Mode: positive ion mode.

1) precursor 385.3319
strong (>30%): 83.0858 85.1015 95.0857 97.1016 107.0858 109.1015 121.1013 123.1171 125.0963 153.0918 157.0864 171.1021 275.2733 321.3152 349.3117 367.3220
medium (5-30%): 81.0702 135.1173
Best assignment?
Likely formula C23H44O4 ([M+H]+, ion C23H45O4+). Estimated probability 0.83. tR 6.9 min.
Peak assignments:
81.0702 = C6H9+
83.0858 = C6H11+
85.1015 = C6H13+
95.0857 = C7H11+
97.1016 = C7H13+
107.0858 = C8H11+
109.1015 = C8H13+
121.1013 = C9H13+
123.1171 = C9H15+
125.0963 = C8H13O+
135.1173 = C10H15+
153.0918 = C9H13O2+
157.0864 = C8H13O3+
171.1021 = C9H15O3+
275.2733 = C20H35+
321.3152 = C22H41O+ (loss of CH2O2 + H2O)
349.3117 = C23H41O2+ (loss of 2 H2O)
367.3220 = C23H43O3+ (loss of H2O)

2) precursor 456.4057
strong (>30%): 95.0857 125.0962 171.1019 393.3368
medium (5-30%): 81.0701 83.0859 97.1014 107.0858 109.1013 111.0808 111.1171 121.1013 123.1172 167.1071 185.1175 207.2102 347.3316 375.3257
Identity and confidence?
Ion formula C27H54NO4+; adduct and structure open. Estimated probability 1.00. tR 7.0 min.
Peak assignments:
81.0701 = C6H9+
83.0859 = C6H11+
95.0857 = C7H11+
97.1014 = C7H13+
107.0858 = C8H11+
109.1013 = C8H13+
111.0808 = C7H11O+
111.1171 = C8H15+
121.1013 = C9H13+
123.1172 = C9H15+
125.0962 = C8H13O+
167.1071 = C10H15O2+
171.1019 = C9H15O3+
185.1175 = C10H17O3+
207.2102 = C15H27+
347.3316 = C24H43O+
375.3257 = C25H43O2+ (loss of C2H11NO2)
393.3368 = C25H45O3+ (loss of C2H9NO)

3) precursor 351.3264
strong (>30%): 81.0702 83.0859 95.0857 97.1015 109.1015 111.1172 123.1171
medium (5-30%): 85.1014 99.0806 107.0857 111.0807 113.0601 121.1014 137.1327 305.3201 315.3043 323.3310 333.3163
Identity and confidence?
Ion formula C23H43O2+; adduct and structure open. Estimated probability 0.98. tR 7.0 min.
Peak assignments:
81.0702 = C6H9+
83.0859 = C6H11+
85.1014 = C6H13+
95.0857 = C7H11+
97.1015 = C7H13+
99.0806 = C6H11O+
107.0857 = C8H11+
109.1015 = C8H13+
111.0807 = C7H11O+
111.1172 = C8H15+
113.0601 = C6H9O2+
121.1014 = C9H13+
123.1171 = C9H15+
137.1327 = C10H17+
305.3201 = C22H41+ (loss of CH2O2)
315.3043 = C23H39+ (loss of 2 H2O)
323.3310 = C22H43O+ (loss of CO)
333.3163 = C23H41O+ (loss of H2O)

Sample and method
Organism or sample type: Homo sapiens
MS platform: Q Exactive
Preparation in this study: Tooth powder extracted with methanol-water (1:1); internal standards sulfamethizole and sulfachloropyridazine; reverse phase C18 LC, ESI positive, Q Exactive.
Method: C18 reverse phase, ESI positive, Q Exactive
Clinical group: no disease reported
Material: tooth powder
Extract: methanol-water (1:1)
Study: phase2 1000 teeth
Keywords: Teeth, Stains
Repository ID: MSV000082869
